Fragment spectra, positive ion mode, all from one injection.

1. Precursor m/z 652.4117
peak 59.050 I=2 / peak 70.066 I=2 / peak 72.082 I=1 / peak 73.066 I=2 (C4H9O+) / peak 84.045 I=1 / peak 84.082 I=1 / peak 86.097 I=3 / peak 87.045 I=14 (C4H7O2+) / peak 89.060 I=100 (C4H9O2+) / peak 90.064 I=3 / peak 107.071 I=2 / peak 115.076 I=1 / peak 117.092 I=2 (C6H13O2+) / peak 120.082 I=1 / peak 129.103 I=1 / peak 131.071 I=3 (C6H11O3+) / peak 133.086 I=43 (C6H13O3+) / peak 134.090 I=1 / peak 169.087 I=2 / peak 175.097 I=1 (C8H15O4+) / peak 177.113 I=5 (C8H17O4+) / peak 309.279 I=5
Assignment: Formula C28H58O15, ion [M+NH4]+. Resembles HO-PEG14-OH (OCCOCCOCCOCCOCCOCCOCCOCCOCCOCCOCCOCCOCCOCCO) but not peak for peak; possibly an isomer. It comes off at 7.8 min.

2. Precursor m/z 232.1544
peak 59.050 I=12 (C3H7O+) / peak 95.086 I=38 (C7H11+) / peak 97.065 I=74 (C6H9O+) / peak 99.045 I=30 (C5H7O2+) / peak 101.060 I=53 (C5H9O2+) / peak 107.086 I=10 (C8H11+) / peak 109.065 I=10 (C7H9O+) / peak 109.102 I=35 (C8H13+) / peak 111.081 I=15 (C7H11O+) / peak 113.060 I=12 (C6H9O2+) / peak 113.097 I=16 (C7H13O+) / peak 115.076 I=100 (C6H11O2+) / peak 116.079 I=10 / peak 121.102 I=12 (C9H13+) / peak 123.081 I=77 (C8H11O+) / peak 137.096 I=35 (C9H13O+ loss of C2H9NO3) / peak 139.076 I=41 (C8H11O2+ loss of C3H11NO2) / peak 141.091 I=13 (C8H13O2+ loss of C3H9NO2) / peak 155.071 I=10 (C8H11O3+ loss of C3H11NO) / peak 155.107 I=35 (C9H15O2+ loss of C2H7NO2) / peak 157.086 I=11 (C8H13O3+ loss of C3H9NO) / peak 161.096 I=14 (C11H13O+ loss of H9NO3) / peak 169.086 I=11 (C9H13O3+ loss of C2H9NO) / peak 173.118 I=18 (C9H17O3+ loss of C2H5NO) / peak 179.107 I=34 (C11H15O2+ loss of 2 H2O + NH3) / peak 197.118 I=27 (C11H17O3+ loss of H2O + NH3) / peak 213.923 I=24 / peak 214.144 I=13 (C11H20NO3+ loss of H2O)
Assignment: The ion is C11H22NO4+. (p = 1.00). It comes off at 7.8 min.

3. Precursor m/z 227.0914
peak 81.071 I=6 (C6H9+) / peak 97.066 I=11 (C6H9O+) / peak 107.086 I=8 (C8H11+) / peak 109.065 I=61 (C7H9O+) / peak 111.045 I=14 (C6H7O2+) / peak 113.060 I=16 (C6H9O2+) / peak 121.102 I=41 (C9H13+) / peak 123.081 I=100 (C8H11O+) / peak 124.084 I=6 / peak 135.081 I=22 (C9H11O+ loss of C2H4O4) / peak 139.076 I=19 (C8H11O2+ loss of C3H4O3) / peak 139.112 I=12 (C9H15O+ loss of C2O4) / peak 141.091 I=7 (C8H13O2+ loss of C3H2O3) / peak 145.101 I=8 / peak 149.096 I=39 (C10H13O+ loss of CH2O4) / peak 151.076 I=7 (C9H11O2+ loss of C2H4O3) / peak 163.076 I=6 (C10H11O2+ loss of CH2O2 + H2O) / peak 163.112 I=25 / peak 167.071 I=6 (C9H11O3+ loss of C2H4O2) / peak 167.107 I=9 / peak 169.086 I=91 (C9H13O3+ loss of C2H2O2) / peak 170.089 I=6 / peak 173.096 I=9 / peak 181.086 I=45 (C10H13O3+ loss of CH2O2) / peak 181.122 I=6 / peak 191.107 I=30 / peak 209.117 I=11 / peak 210.059 I=10
Assignment: Ion C11H15O5+, likely [M+H]+ of C11H14O5; structure open. (p = 0.91). It comes off at 7.8 min.

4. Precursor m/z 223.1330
peak 59.050 I=100 (C3H7O+) / peak 73.066 I=5 (C4H9O+) / peak 89.060 I=4 / peak 95.086 I=3 / peak 97.066 I=5 (C6H9O+) / peak 99.045 I=14 (C5H7O2+) / peak 101.060 I=3 / peak 103.076 I=61 (C5H11O2+) / peak 111.045 I=5 (C6H7O2+) / peak 117.055 I=17 (C5H9O3+) / peak 117.091 I=13 (C6H13O2+) / peak 120.056 I=4 / peak 121.102 I=3 / peak 123.081 I=6 (C8H11O+) / peak 125.061 I=3 / peak 131.071 I=37 (C6H11O3+ loss of C7H8) / peak 135.102 I=4 (C6H15O3+ loss of C7H4) / peak 149.024 I=70 / peak 150.027 I=4 / peak 159.117 I=3 / peak 165.091 I=3 / peak 177.055 I=21 / peak 200.060 I=6 / peak 203.094 I=2 / peak 205.086 I=4 / peak 205.123 I=5 (C13H17O2+ loss of H2O) / peak 206.082 I=18 / peak 207.123 I=2
Assignment: The ion is C13H19O3+. (p = 0.97). It comes off at 7.8 min.

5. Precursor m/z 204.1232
peak 81.071 I=12 (C6H9+) / peak 83.086 I=6 (C6H11+) / peak 86.097 I=18 / peak 89.056 I=6 / peak 95.086 I=8 (C7H11+) / peak 97.065 I=7 (C6H9O+) / peak 99.081 I=8 (C6H11O+) / peak 105.935 I=5 / peak 107.086 I=5 (C8H11+ loss of CH7NO4) / peak 109.065 I=100 (C7H9O+ loss of C2H9NO3) / peak 109.102 I=7 (C8H13+ loss of CH5NO4) / peak 111.045 I=12 (C6H7O2+ loss of C3H11NO2) / peak 121.102 I=11 / peak 123.081 I=30 (C8H11O+ loss of CH7NO3) / peak 127.076 I=8 (C7H11O2+ loss of C2H7NO2) / peak 128.951 I=12 / peak 141.091 I=17 (C8H13O2+ loss of CH5NO2) / peak 146.962 I=7 / peak 149.024 I=9 / peak 149.097 I=6 / peak 151.076 I=8 (C9H11O2+ loss of 2 H2O + NH3) / peak 163.941 I=23 / peak 167.107 I=8 / peak 169.086 I=84 (C9H13O3+ loss of H2O + NH3) / peak 170.090 I=6 / peak 181.951 I=10 / peak 187.097 I=8 (C9H15O4+ loss of NH3) / peak 189.061 I=10
Assignment: Ion C9H18NO4+, likely [M+NH4]+ of C9H14O4; structure open. (p = 0.92). It comes off at 7.8 min.
Ranked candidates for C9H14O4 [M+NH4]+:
  3-(2,2-dimethyl-5-oxooxolan-3-yl)propanoic acid, CC1(C)OC(=O)CC1CCC(=O)O: 6%
  3-hydroxy-5,5-dimethyl-3-(2-oxopropyl)oxolan-2-one, CC(=O)CC1(O)CC(C)(C)OC1=O: 4%
  something else: 90%

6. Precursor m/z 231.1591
peak 59.050 I=4 (C3H7O+) / peak 93.071 I=5 (C7H9+) / peak 95.050 I=4 (C6H7O+) / peak 95.086 I=21 (C7H11+) / peak 97.065 I=44 (C6H9O+) / peak 99.045 I=7 (C5H7O2+) / peak 101.060 I=16 (C5H9O2+) / peak 107.086 I=7 (C8H11+) / peak 109.065 I=4 (C7H9O+) / peak 109.102 I=16 (C8H13+) / peak 111.081 I=8 (C7H11O+) / peak 113.060 I=6 (C6H9O2+) / peak 113.097 I=4 (C7H13O+) / peak 115.076 I=100 (C6H11O2+) / peak 116.079 I=5 / peak 119.086 I=5 (C9H11+) / peak 121.102 I=8 (C9H13+) / peak 123.081 I=24 (C8H11O+) / peak 128.951 I=7 / peak 135.117 I=4 / peak 137.096 I=17 (C9H13O+ loss of C3H10O3) / peak 139.076 I=16 / peak 153.091 I=5 (C9H13O2+ loss of C3H10O2) / peak 155.107 I=32 (C9H15O2+ loss of C3H8O2) / peak 161.961 I=4 / peak 179.107 I=8 (C11H15O2+ loss of CH8O2) / peak 197.118 I=4 (C11H17O3+ loss of CH6O) / peak 213.923 I=5
Assignment: Ion C12H23O4+, likely [M+H]+ of C12H22O4; structure open. (p = 0.90). It comes off at 7.9 min.

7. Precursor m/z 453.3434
peak 57.071 I=2 / peak 59.050 I=2 / peak 70.066 I=3 (C4H8N+) / peak 83.086 I=2 (C6H11+) / peak 86.097 I=3 (C5H12N+) / peak 88.022 I=2 / peak 89.060 I=4 / peak 95.086 I=2 (C7H11+) / peak 100.113 I=27 (C6H14N+) / peak 128.071 I=2 (C6H10NO2+) / peak 133.087 I=2 / peak 139.087 I=3 (C7H11N2O+) / peak 182.154 I=4 (C11H20NO+) / peak 209.165 I=52 (C12H21N2O+) / peak 210.149 I=45 (C12H20NO2+) / peak 211.153 I=4 / peak 226.192 I=20 (C12H24N3O+) / peak 227.176 I=4 (C12H23N2O2+) / peak 228.160 I=5 (C12H22NO3+) / peak 308.270 I=2 / peak 326.281 I=14 (C18H36N3O2+) / peak 335.244 I=3 / peak 336.229 I=24 (C18H30N3O3+) / peak 337.232 I=3 / peak 417.323 I=4 (C24H41N4O2+ loss of 2 H2O) / peak 435.334 I=50 (C24H43N4O3+ loss of H2O) / peak 436.337 I=9 / peak 453.345 I=100 (C24H45N4O4+ precursor)
Assignment: The ion is C24H45N4O4+. Class: Lactams. (p = 1.00). It comes off at 7.9 min.

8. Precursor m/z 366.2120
peak 57.034 I=8 (C3H5O+) / peak 57.071 I=8 (C4H9+) / peak 59.050 I=95 (C3H7O+) / peak 69.071 I=9 (C5H9+) / peak 74.061 I=9 (C3H8NO+) / peak 81.071 I=10 (C6H9+) / peak 89.060 I=9 (C4H9O2+) / peak 93.071 I=7 (C7H9+) / peak 95.086 I=16 (C7H11+) / peak 97.065 I=35 (C6H9O+) / peak 99.045 I=12 (C5H7O2+) / peak 101.060 I=16 (C5H9O2+) / peak 109.065 I=13 (C7H9O+) / peak 109.102 I=8 (C8H13+) / peak 111.081 I=11 (C7H11O+) / peak 113.060 I=63 (C6H9O2+) / peak 115.076 I=15 (C6H11O2+) / peak 116.071 I=25 (C5H10NO2+) / peak 117.091 I=9 (C6H13O2+) / peak 121.102 I=10 (C9H13+) / peak 123.081 I=18 (C8H11O+) / peak 125.060 I=8 (C7H9O2+) / peak 132.066 I=37 (C5H10NO3+) / peak 151.033 I=16 / peak 156.066 I=9 (C7H10NO3+) / peak 174.077 I=100 / peak 207.022 I=8 / peak 348.202 I=28 (C16H30NO7+ loss of H2O)
Assignment: Best ion formula, uncertain: C16H32NO8+. (p = 0.57). It comes off at 7.9 min.

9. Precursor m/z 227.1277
peak 97.065 I=7 (C6H9O+) / peak 107.086 I=5 (C8H11+) / peak 109.065 I=51 (C7H9O+) / peak 111.045 I=11 (C6H7O2+) / peak 113.060 I=12 (C6H9O2+) / peak 121.102 I=36 (C9H13+) / peak 123.081 I=85 (C8H11O+) / peak 124.084 I=5 / peak 129.067 I=9 / peak 135.081 I=18 (C9H11O+ loss of C3H8O3) / peak 139.076 I=45 (C8H11O2+ loss of C4H8O2) / peak 139.112 I=10 (C9H15O+ loss of C3H4O3) / peak 145.101 I=7 (C11H13+ loss of CH6O4) / peak 149.096 I=30 (C10H13O+ loss of C2H6O3) / peak 151.076 I=6 (C9H11O2+ loss of C3H8O2) / peak 163.076 I=10 (C10H11O2+ loss of C2H8O2) / peak 163.112 I=21 (C11H15O+ loss of CH2O2 + H2O) / peak 167.107 I=7 (C10H15O2+ loss of C2H4O2) / peak 169.086 I=79 (C9H13O3+ loss of C3H6O) / peak 171.105 I=8 / peak 173.096 I=7 (C12H13O+ loss of 3 H2O) / peak 181.086 I=100 (C10H13O3+ loss of C2H6O) / peak 182.090 I=6 / peak 191.107 I=23 (C12H15O2+ loss of 2 H2O) / peak 205.068 I=15 / peak 209.081 I=6 / peak 209.117 I=8 / peak 227.127 I=12 (C12H19O4+ precursor)
Assignment: The ion is C12H19O4+. (p = 1.00). It comes off at 7.9 min.

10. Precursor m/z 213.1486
peak 93.071 I=19 (C7H9+) / peak 95.050 I=11 (C6H7O+) / peak 95.086 I=63 (C7H11+) / peak 97.066 I=71 (C6H9O+) / peak 107.086 I=32 (C8H11+) / peak 109.065 I=17 (C7H9O+) / peak 109.102 I=26 (C8H13+) / peak 111.081 I=27 (C7H11O+) / peak 113.060 I=12 (C6H9O2+) / peak 115.076 I=100 (C6H11O2+ loss of C6H10O) / peak 119.086 I=23 (C9H11+ loss of C3H10O3) / peak 121.102 I=28 (C9H13+ loss of C3H8O3) / peak 123.081 I=16 (C8H11O+ loss of C4H10O2) / peak 135.081 I=16 (C9H11O+ loss of C3H10O2) / peak 135.117 I=23 (C10H15+ loss of C2H6O3) / peak 137.096 I=70 (C9H13O+ loss of C3H8O2) / peak 139.076 I=42 (C8H11O2+ loss of C4H10O) / peak 149.096 I=14 (C10H13O+ loss of C2H8O2) / peak 149.133 I=19 (C11H17+ loss of CH2O2 + H2O) / peak 153.091 I=23 (C9H13O2+ loss of C3H8O) / peak 155.107 I=68 (C9H15O2+ loss of C3H6O) / peak 159.117 I=28 (C12H15+ loss of 3 H2O) / peak 167.107 I=12 (C10H15O2+ loss of C2H6O) / peak 177.092 I=16 / peak 177.128 I=15 (C12H17O+ loss of 2 H2O) / peak 195.102 I=18 / peak 195.138 I=12 (C12H19O2+ loss of H2O) / peak 213.146 I=12
Assignment: The ion is C12H21O3+. (p = 1.00). It comes off at 7.9 min.

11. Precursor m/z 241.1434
peak 59.050 I=52 (C3H7O+) / peak 83.050 I=16 (C5H7O+) / peak 85.029 I=11 (C4H5O2+) / peak 93.071 I=12 (C7H9+) / peak 95.086 I=18 (C7H11+) / peak 97.065 I=43 (C6H9O+) / peak 101.060 I=29 (C5H9O2+) / peak 103.076 I=54 (C5H11O2+) / peak 107.086 I=15 (C8H11+) / peak 109.065 I=14 (C7H9O+) / peak 111.045 I=11 (C6H7O2+) / peak 111.081 I=13 (C7H11O+) / peak 113.060 I=13 (C6H9O2+) / peak 119.086 I=12 (C9H11+) / peak 121.102 I=52 (C9H13+) / peak 123.081 I=100 (C8H11O+) / peak 125.060 I=92 (C7H9O2+) / peak 135.081 I=13 (C9H11O+) / peak 137.096 I=11 (C9H13O+) / peak 139.112 I=28 (C9H15O+) / peak 153.092 I=12 (C9H13O2+ loss of C4H8O2) / peak 159.117 I=13 (C12H15+ loss of CH6O4) / peak 163.112 I=29 (C11H15O+ loss of C2H6O3) / peak 165.091 I=50 (C10H13O2+ loss of C3H8O2) / peak 177.091 I=12 (C11H13O2+ loss of C2H8O2) / peak 181.086 I=18 (C10H13O3+ loss of C3H8O) / peak 183.102 I=18 (C10H15O3+ loss of C3H6O) / peak 205.123 I=65 (C13H17O2+ loss of 2 H2O)
Assignment: Ion C13H21O4+, likely [M+H]+ of C13H20O4; structure open. (p = 0.92). It comes off at 7.9 min.

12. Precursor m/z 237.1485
peak 59.050 I=100 (C3H7O+) / peak 81.071 I=12 (C6H9+) / peak 84.960 I=18 / peak 87.045 I=15 (C4H7O2+) / peak 95.086 I=16 (C7H11+) / peak 97.065 I=17 (C6H9O+) / peak 101.060 I=36 (C5H9O2+) / peak 103.076 I=18 (C5H11O2+) / peak 111.045 I=21 (C6H7O2+) / peak 119.086 I=15 (C9H11+) / peak 121.102 I=16 (C9H13+) / peak 123.042 I=13 / peak 123.081 I=28 (C8H11O+) / peak 137.096 I=40 (C9H13O+) / peak 139.076 I=21 (C8H11O2+ loss of C6H10O) / peak 159.117 I=22 (C12H15+ loss of C2H6O3) / peak 161.012 I=79 / peak 161.096 I=17 (C11H13O+ loss of C3H8O2) / peak 171.066 I=20 / peak 177.091 I=14 (C11H13O2+ loss of C3H8O) / peak 177.128 I=18 (C12H17O+ loss of C2H4O2) / peak 179.023 I=43 / peak 179.068 I=31 / peak 179.107 I=79 (C11H15O2+ loss of C3H6O) / peak 191.107 I=14 (C12H15O2+ loss of C2H6O) / peak 203.093 I=25 / peak 213.923 I=17 / peak 221.051 I=16
Assignment: Ion C14H21O3+, likely [M+H]+ of C14H20O3; structure open. (p = 0.93). It comes off at 7.9 min.

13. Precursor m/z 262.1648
peak 59.050 I=3 / peak 81.071 I=2 / peak 88.022 I=3 / peak 97.065 I=4 (C6H9O+) / peak 101.060 I=40 (C5H9O2+) / peak 102.063 I=1 / peak 107.086 I=1 / peak 109.065 I=29 (C7H9O+) / peak 110.069 I=1 / peak 111.045 I=4 / peak 113.060 I=3 / peak 115.076 I=3 / peak 121.102 I=7 (C9H13+) / peak 123.081 I=12 (C8H11O+) / peak 123.118 I=1 / peak 127.076 I=3 / peak 135.081 I=2 / peak 139.112 I=3 / peak 141.091 I=3 / peak 149.097 I=2 / peak 151.076 I=2 / peak 163.112 I=2 / peak 167.107 I=5 (C10H15O2+ loss of C2H9NO3) / peak 169.086 I=100 (C9H13O3+ loss of C3H11NO2) / peak 170.090 I=7 / peak 191.107 I=3 / peak 209.118 I=3 / peak 227.128 I=9 (C12H19O4+ loss of H2O + NH3)
Assignment: Ion C12H24NO5+, likely [M+NH4]+ of C12H20O5; structure open. (p = 0.97). It comes off at 8.0 min.

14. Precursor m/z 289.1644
peak 95.086 I=43 (C7H11+) / peak 97.065 I=69 (C6H9O+) / peak 101.060 I=79 (C5H9O2+) / peak 109.065 I=23 (C7H9O+) / peak 111.045 I=22 (C6H7O2+) / peak 111.081 I=28 (C7H11O+) / peak 113.060 I=35 (C6H9O2+) / peak 115.076 I=59 (C6H11O2+) / peak 121.102 I=32 (C9H13+) / peak 123.081 I=61 (C8H11O+) / peak 127.076 I=35 (C7H11O2+) / peak 129.055 I=45 (C6H9O3+) / peak 131.071 I=28 (C6H11O3+) / peak 137.096 I=35 (C9H13O+) / peak 153.091 I=31 (C9H13O2+) / peak 155.071 I=26 (C8H11O3+) / peak 155.107 I=24 (C9H15O2+) / peak 167.107 I=22 (C10H15O2+) / peak 169.086 I=100 (C9H13O3+) / peak 179.107 I=33 (C11H15O2+) / peak 194.941 I=55 / peak 195.102 I=57 (C11H15O3+ loss of C3H10O3) / peak 212.952 I=24 / peak 227.128 I=22 (C12H19O4+ loss of C2H6O2) / peak 237.112 I=24 (C13H17O4+ loss of CH8O2) / peak 255.123 I=28 (C13H19O5+ loss of CH6O) / peak 274.007 I=45 / peak 289.162 I=38
Assignment: The ion is C14H25O6+. (p = 0.91). It comes off at 8.0 min.

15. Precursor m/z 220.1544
peak 57.071 I=5 (C4H9+) / peak 59.050 I=9 (C3H7O+) / peak 81.071 I=6 (C6H9+) / peak 84.960 I=10 / peak 95.086 I=7 (C7H11+) / peak 97.065 I=7 (C6H9O+) / peak 97.102 I=6 (C7H13+) / peak 99.081 I=16 (C6H11O+) / peak 101.060 I=90 (C5H9O2+) / peak 109.065 I=15 (C7H9O+) / peak 111.045 I=25 (C6H7O2+) / peak 111.081 I=5 (C7H11O+) / peak 121.102 I=22 (C9H13+ loss of CH9NO4) / peak 123.117 I=15 (C9H15+ loss of CH7NO4) / peak 127.076 I=100 (C7H11O2+ loss of C3H11NO2) / peak 128.079 I=5 / peak 132.980 I=7 / peak 133.018 I=5 / peak 134.995 I=4 / peak 139.112 I=54 (C9H15O+ loss of CH7NO3) / peak 149.097 I=4 (C10H13O+ loss of H9NO3) / peak 157.123 I=19 (C9H17O2+ loss of CH5NO2) / peak 161.012 I=14 / peak 161.096 I=4 / peak 163.002 I=5 / peak 167.107 I=45 (C10H15O2+ loss of 2 H2O + NH3) / peak 179.023 I=5 / peak 185.118 I=32 (C10H17O3+ loss of H2O + NH3)
Assignment: Ion C10H22NO4+, likely [M+NH4]+ of C10H18O4; structure open. (p = 0.96). It comes off at 8.0 min.

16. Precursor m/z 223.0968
peak 59.050 I=8 (C3H7O+) / peak 73.029 I=2 / peak 73.066 I=5 (C4H9O+) / peak 97.066 I=2 / peak 99.045 I=100 (C5H7O2+) / peak 101.060 I=3 / peak 103.076 I=2 / peak 117.092 I=8 / peak 120.056 I=15 / peak 122.072 I=4 / peak 123.081 I=4 (C8H11O+) / peak 125.060 I=5 (C7H9O2+ loss of C5H6O2) / peak 131.071 I=3 / peak 149.024 I=16 (C8H5O3+ loss of C4H10O) / peak 149.059 I=2 / peak 160.076 I=2 / peak 166.062 I=4 / peak 167.069 I=3 / peak 171.105 I=7 / peak 174.092 I=3 / peak 177.056 I=6 (C10H9O3+ loss of C2H6O) / peak 189.113 I=5 / peak 200.060 I=23 / peak 203.095 I=7 / peak 205.123 I=4 / peak 206.082 I=3 / peak 207.123 I=2 / peak 223.095 I=3 (C12H15O4+ precursor)
Assignment: The ion is C12H15O4+. (p = 0.99). It comes off at 8.1 min.

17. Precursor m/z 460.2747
peak 57.071 I=3 / peak 59.050 I=6 (C3H7O+) / peak 72.081 I=2 / peak 73.029 I=85 (C3H5O2+) / peak 73.066 I=2 / peak 74.033 I=2 / peak 81.070 I=3 / peak 86.097 I=4 / peak 87.045 I=7 (C4H7O2+) / peak 89.060 I=100 (C4H9O2+) / peak 90.064 I=3 / peak 95.086 I=4 (C7H11+) / peak 97.065 I=3 / peak 103.039 I=2 / peak 103.076 I=2 / peak 107.071 I=2 / peak 107.086 I=2 / peak 109.102 I=2 / peak 115.076 I=2 / peak 117.055 I=3 / peak 121.102 I=2 / peak 123.081 I=3 / peak 131.071 I=3 / peak 133.086 I=50 (C6H13O3+) / peak 134.090 I=2 / peak 139.076 I=2 / peak 172.990 I=2 / peak 177.113 I=6 (C8H17O4+)
Assignment: Ion C19H42NO11+, likely [M+NH4]+ of C19H38O11; structure open. Class: Carboxylic acids and derivatives. (p = 0.93). It comes off at 8.1 min.
Ranked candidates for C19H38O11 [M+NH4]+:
  O=COCCOCCOCCOCCOCCOCCOCCOCCOCCO (in silico): 21%
  something else: 79%

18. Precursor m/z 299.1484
peak 58.066 I=28 / peak 59.050 I=54 (C3H7O+) / peak 81.071 I=32 (C6H9+) / peak 89.060 I=54 (C4H9O2+) / peak 90.018 I=37 / peak 95.086 I=39 (C7H11+) / peak 97.066 I=84 (C6H9O+) / peak 99.045 I=34 (C5H7O2+) / peak 99.092 I=61 / peak 100.076 I=39 / peak 101.060 I=48 (C5H9O2+) / peak 109.065 I=50 (C7H9O+) / peak 109.102 I=37 (C8H13+) / peak 111.045 I=44 (C6H7O2+) / peak 111.081 I=41 (C7H11O+) / peak 113.060 I=51 (C6H9O2+) / peak 115.076 I=69 (C6H11O2+) / peak 121.102 I=34 (C9H13+) / peak 123.081 I=100 (C8H11O+) / peak 125.060 I=31 (C7H9O2+) / peak 137.097 I=29 (C9H13O+) / peak 139.075 I=38 (C8H11O2+) / peak 153.091 I=38 (C9H13O2+) / peak 169.086 I=34 (C9H13O3+) / peak 175.112 I=36 (C12H15O+) / peak 240.233 I=31 / peak 253.064 I=54 / peak 268.264 I=77
Assignment: Ion C15H23O6+, likely [M+H]+ of C15H22O6; structure open. (p = 0.92). It comes off at 8.1 min.

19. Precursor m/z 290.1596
peak 59.050 I=7 (C3H7O+) / peak 95.086 I=13 (C7H11+) / peak 97.065 I=25 (C6H9O+) / peak 99.045 I=6 (C5H7O2+) / peak 101.060 I=39 (C5H9O2+) / peak 109.065 I=19 (C7H9O+) / peak 109.102 I=7 (C8H13+) / peak 111.045 I=19 (C6H7O2+) / peak 111.081 I=7 (C7H11O+) / peak 113.060 I=7 (C6H9O2+) / peak 115.076 I=15 (C6H11O2+) / peak 121.102 I=15 (C9H13+) / peak 123.081 I=26 (C8H11O+) / peak 127.076 I=34 (C7H11O2+) / peak 129.055 I=11 (C6H9O3+) / peak 137.096 I=10 (C9H13O+) / peak 139.112 I=21 (C9H15O+) / peak 157.123 I=7 (C9H17O2+) / peak 167.107 I=22 (C10H15O2+) / peak 169.086 I=100 (C9H13O3+) / peak 179.107 I=25 (C11H15O2+) / peak 185.118 I=10 (C10H17O3+) / peak 191.107 I=9 (C12H15O2+ loss of CH9NO4) / peak 195.102 I=9 (C11H15O3+ loss of C2H9NO3) / peak 209.118 I=8 (C12H17O3+ loss of CH7NO3) / peak 227.128 I=20 (C12H19O4+ loss of CH5NO2) / peak 237.112 I=7 (C13H17O4+ loss of 2 H2O + NH3) / peak 255.123 I=10
Assignment: Ion C13H24NO6+, likely [M+NH4]+ of C13H20O6; structure open. (p = 0.91). It comes off at 8.1 min.

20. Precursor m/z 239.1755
peak 59.050 I=4 (C3H7O+) / peak 81.071 I=10 (C6H9+) / peak 82.053 I=2 / peak 89.060 I=2 / peak 95.086 I=2 (C7H11+) / peak 97.065 I=2 (C6H9O+) / peak 98.097 I=7 (C6H12N+) / peak 101.060 I=7 (C5H9O2+) / peak 103.076 I=3 (C5H11O2+) / peak 105.034 I=3 (C7H5O+) / peak 109.065 I=5 (C7H9O+) / peak 111.045 I=7 (C6H7O2+) / peak 121.102 I=2 (C9H13+) / peak 123.081 I=5 (C8H11O+) / peak 129.070 I=2 (C10H9+) / peak 137.096 I=2 (C9H13O+) / peak 142.087 I=2 (C7H12NO2+ loss of C6H11N) / peak 151.076 I=2 (C9H11O2+ loss of C4H12N2) / peak 161.097 I=3 (C11H13O+ loss of C2H10N2O) / peak 163.076 I=5 / peak 175.112 I=2 (C12H15O+ loss of CH8N2O) / peak 179.107 I=3 (C11H15O2+ loss of C2H8N2) / peak 181.086 I=5 / peak 193.085 I=4 / peak 221.082 I=2 / peak 221.116 I=2 / peak 222.149 I=10 (C13H20NO2+ loss of NH3) / peak 239.176 I=100 (C13H23N2O2+ precursor)
Assignment: Best ion formula, uncertain: C13H23N2O2+. (p = 0.59). It comes off at 8.2 min.

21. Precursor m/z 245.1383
peak 59.050 I=8 (C3H7O+) / peak 81.045 I=5 / peak 81.071 I=9 (C6H9+) / peak 82.053 I=34 / peak 93.071 I=7 (C7H9+) / peak 95.086 I=4 (C7H11+) / peak 97.066 I=10 (C6H9O+) / peak 101.060 I=56 (C5H9O2+) / peak 107.086 I=6 (C8H11+) / peak 109.065 I=100 (C7H9O+) / peak 109.102 I=17 (C8H13+) / peak 110.071 I=6 / peak 111.045 I=13 (C6H7O2+) / peak 113.060 I=4 / peak 115.076 I=13 (C6H11O2+) / peak 121.102 I=13 (C9H13+) / peak 123.081 I=30 (C8H11O+) / peak 127.076 I=5 (C7H11O2+) / peak 133.102 I=8 (C10H13+) / peak 139.112 I=4 / peak 141.091 I=8 (C8H13O2+) / peak 149.096 I=5 (C10H13O+ loss of C2H8O4) / peak 151.112 I=10 (C10H15O+ loss of C2H6O4) / peak 167.107 I=3 / peak 169.086 I=84 (C9H13O3+ loss of C3H8O2) / peak 170.089 I=7 / peak 183.102 I=3 / peak 228.072 I=4
Assignment: The ion is C12H21O5+. (p = 0.98). It comes off at 8.2 min.

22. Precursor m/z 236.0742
peak 95.086 I=5 (C7H11+) / peak 97.065 I=5 (C6H9O+) / peak 101.060 I=5 (C5H9O2+) / peak 109.065 I=5 (C7H9O+) / peak 111.045 I=4 (C6H7O2+) / peak 123.081 I=5 (C8H11O+) / peak 125.060 I=4 (C7H9O2+) / peak 137.097 I=9 (C9H13O+ loss of C3HNOS) / peak 157.076 I=5 / peak 159.117 I=6 / peak 161.013 I=8 / peak 167.994 I=17 / peak 170.097 I=18 / peak 171.105 I=26 / peak 172.076 I=6 (C11H10NO+ loss of CH4OS) / peak 172.108 I=6 / peak 174.092 I=18 / peak 175.097 I=4 / peak 177.092 I=5 (C11H13O2+ loss of CHNS) / peak 179.069 I=6 / peak 179.107 I=22 / peak 186.092 I=100 (C12H12NO+ loss of H2OS) / peak 187.095 I=21 / peak 203.094 I=22 (C12H13NO2+•) / peak 217.056 I=5 / peak 218.063 I=4 / peak 221.051 I=32 (C11H11NO2S+•) / peak 236.075 I=94 (C12H14NO2S+ precursor)
Assignment: Ion C12H14NO2S+, likely [M+H]+ of C12H13NO2S; structure open. (p = 0.81). It comes off at 8.3 min.

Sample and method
Source given for the study: environmental samples
Sample: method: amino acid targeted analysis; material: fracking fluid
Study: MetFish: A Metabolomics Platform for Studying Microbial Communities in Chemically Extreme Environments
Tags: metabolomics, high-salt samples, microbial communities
